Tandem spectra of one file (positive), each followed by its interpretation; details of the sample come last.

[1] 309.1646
strong (>30%): 84.081 [C5H10N+] 128.070 [C6H10NO2+] 130.084 [C6H12NO2+] 309.165 [C12H25N2O7+ (precursor)]
What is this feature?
The ion is C12H25N2O7+. Likely class: Carboxylic acids and derivatives. (p = 0.99). RT = 15.6 min Energy setting: 20.
Candidates for C12H24N2O7 [M+H]+, with the chance of each: fructosyl-lysine, NC(CCCCNCC(=O)C(O)C(O)C(O)CO)C(=O)O, p=0.21; e-Fructoselysine, NC(CCCCNCC1(O)OC(CO)C(O)C1O)C(=O)O, p=0.03; none of these, p=0.76

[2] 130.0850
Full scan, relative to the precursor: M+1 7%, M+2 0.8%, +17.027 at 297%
strong (>30%): 84.081 [C5H10N+]
medium (5-30%): 130.085 [C6H12NO2+ (precursor)]
weak (<5%): 85.085
What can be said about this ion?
C6H12NO2+; most likely C6H11NO2 as [M+H]+. No structure assigned. Likely class: Carboxylic acids and derivatives. (p = 0.98). RT = 16.1 min Energy setting: 20.
Candidates for C6H11NO2 [M+H]+, with the chance of each: Pipecolic acid, O=C(O)C1CCCCN1, p=0.18; cycloleucine, NC1(C(=O)O)CCCC1, p=0.08; none of these, p=0.74

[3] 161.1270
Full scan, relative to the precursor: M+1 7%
strong (>30%): 84.080 [C5H10N+]
medium (5-30%): 98.096 [C6H12N+] 130.086 [C6H12NO2+] 161.127 [C7H17N2O2+ (precursor)]
Best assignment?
The ion is C7H17N2O2+. Likely class: Carboxylic acids and derivatives. (p = 1.00). RT = 15.4 min Energy setting: 20.

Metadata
Sample origin: Homo sapiens
Instrument: Bruker Impact II QqTOF
Clinical group: compensated NAFLD-related cirrhosis
Method: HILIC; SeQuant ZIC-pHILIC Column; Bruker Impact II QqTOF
Material: serum
This injection: chromatography: HILIC; SeQuant ZIC-pHILIC Column
Title: Cirrhosis-related metabolomics study
Accession: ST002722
